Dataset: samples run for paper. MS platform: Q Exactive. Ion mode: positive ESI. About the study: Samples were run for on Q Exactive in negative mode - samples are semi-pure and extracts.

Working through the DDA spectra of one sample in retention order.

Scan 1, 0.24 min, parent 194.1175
- 58.0660=15 C3H8N+
- 86.0607=7 C4H8NO+
- 89.8987=5
- 135.0442=59 C8H7O2+
- 136.1511=5
- 141.9706=17
- 142.9783=17
- 147.9565=4
- 170.9726=29
- 194.1178=100 C11H16NO2+ (precursor)
Ion formula C11H16NO2+; adduct and structure open. This ion alone may not settle the call. Confidence 0.94.

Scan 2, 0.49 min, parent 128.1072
- 60.0452=24 C2H6NO+
- 69.0706=74 C5H9+
- 72.0451=31 C3H6NO+
- 82.0658=10 C5H8N+
- 86.0970=100 C5H12N+
- 110.0317=6
- 128.1072=88 C7H14NO+ (precursor)
Ion formula C7H14NO+; adduct and structure open. Confidence 1.00.

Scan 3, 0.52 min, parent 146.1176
- 60.0453=17 C2H6NO+
- 69.0706=39 C5H9+
- 70.9105=4
- 72.0451=14 C3H6NO+
- 86.0970=100 C5H12N+
- 87.0810=13 C5H11O+
- 104.1075=57 C5H14NO+
- 122.0190=7
- 128.1072=38 C7H14NO+
- 138.9343=5
- 146.1179=17 C7H16NO2+ (precursor)
Ion formula C7H16NO2+; adduct and structure open. Confidence 1.00.

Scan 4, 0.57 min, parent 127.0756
- 55.0187=3
- 55.0551=7 C4H7+
- 65.0394=6 C5H5+
- 67.0550=100 C5H7+
- 67.9356=5
- 69.0706=5 C5H9+
- 81.0341=4
- 81.0706=4 C6H9+
- 85.0655=54 C5H9O+
- 85.9462=3
- 95.0497=76 C6H7O+
- 99.0809=7 C6H11O+
- 109.0286=8
- 127.0755=47 C7H11O2+ (precursor)
Ion formula C7H11O2+; adduct and structure open. Confidence 1.00.
Candidates for C7H10O2 [M+H]+, with the chance of each: Methyl sorbate, CC=CC=CC(=O)OC, p=32%; other, p=68%

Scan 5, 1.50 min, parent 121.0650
- 53.0394=3 C4H5+
- 91.0548=23 C7H7+
- 93.0705=42 C7H9+
- 95.0498=12 C6H7O+
- 103.0547=29 C8H7+
- 121.0651=100 C8H9O+ (precursor)
Ion formula C8H9O+; adduct and structure open. Confidence 1.00.

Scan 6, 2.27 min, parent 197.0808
- 69.0342=6 C4H5O+
- 81.0707=4
- 99.0444=5 C5H7O2+
- 109.0650=5 C7H9O+
- 125.0235=29 C6H5O3+
- 137.0596=6 C8H9O2+
- 151.0390=13 C8H7O3+
- 155.0702=100 C8H11O3+
- 179.0342=19
- 197.0807=10 C10H13O4+ (precursor)
Ion formula C10H13O4+; adduct and structure open. Confidence 0.99.
Candidates for C10H12O4 [M+H]+, with the chance of each: CC(=O)C(C)c1cc(O)c(C)c(=O)o1 (in silico), p=16%; 1-(5-acetyl-4-hydroxy-3-methylfuran-2-yl)propan-1-one, CCC(=O)c1oc(C(C)=O)c(O)c1C, p=12%; Decarestrictine F, CC1CC2OC2C=CC(=O)CC(=O)O1, p=4%; Cantharidin, CC12C(=O)OC(=O)C1(C)C1CCC2O1, p=4%; other, p=64%

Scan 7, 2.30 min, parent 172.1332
- 59.0498=4 C3H7O+
- 67.0550=56 C5H7+
- 83.0862=6 C6H11+
- 89.9403=5
- 93.0705=5 C7H9+
- 107.9511=5
- 109.1016=100 C8H13+
- 119.0859=9 C9H11+
- 125.9613=8
- 130.9667=29
- 137.0960=6 C9H13O+
- 148.9771=34
- 155.1066=16 C9H15O2+
- 172.1332=9 C9H18NO2+ (precursor)
Likely formula C9H14O2 ([M+NH4]+, ion C9H18NO2+). Confidence 0.90.

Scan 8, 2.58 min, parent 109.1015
- 53.0394=4
- 55.0551=7 C4H7+
- 67.0550=100 C5H7+
- 67.9357=24
- 79.0548=16 C6H7+
- 81.0705=47 C6H9+
- 107.0859=3
- 109.1015=96 C8H13+ (precursor)
Ion formula C8H13+; adduct and structure open. Confidence 1.00.

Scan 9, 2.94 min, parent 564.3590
- 87.0447=7 C4H7O2+
- 89.0602=100 C4H9O2+
- 133.0860=51 C6H13O3+
- 177.1117=15
C24H50O13, [M+NH4]+: dodecaethylene glycol or an isomer (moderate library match). OCCOCCOCCOCCOCCOCCOCCOCCOCCOCCOCCOCCO

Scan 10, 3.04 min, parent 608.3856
- 87.0447=15 C4H7O2+
- 89.0603=100 C4H9O2+
- 133.0861=46 C6H13O3+
- 177.1122=10 C8H17O4+
- 496.0555=3
HO-PEG13-OH, OCCOCCOCCOCCOCCOCCOCCOCCOCCOCCOCCOCCOCCO; C26H54O14, [M+NH4]+. No standard was run. Confidence 0.97.
Candidates for C26H54O14 [M+NH4]+, with the chance of each: HO-PEG13-OH, OCCOCCOCCOCCOCCOCCOCCOCCOCCOCCOCCOCCOCCO, p=97%; other, p=3%

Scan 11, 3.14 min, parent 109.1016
- 55.0551=7 C4H7+
- 67.0550=100 C5H7+
- 67.9357=13
- 79.0548=11 C6H7+
- 81.0705=34 C6H9+
- 107.0861=5
- 109.1016=93 C8H13+ (precursor)
Ion formula C8H13+; adduct and structure open. Confidence 1.00.

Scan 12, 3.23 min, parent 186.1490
- 67.0550=44 C5H7+
- 71.0500=19 C4H7O+
- 81.0705=100 C6H9+
- 84.9606=11
- 85.0654=33 C5H9O+
- 91.0548=16 C7H7+
- 95.0163=12
- 107.0858=11 C8H11+
- 109.1018=14 C8H13+
- 123.1169=28 C9H15+
- 133.1012=29 C10H13+
- 151.1118=16 C10H15O+
- 163.1149=20
- 169.1217=12
Ion formula C10H20NO2+; adduct and structure open. Confidence 1.00.
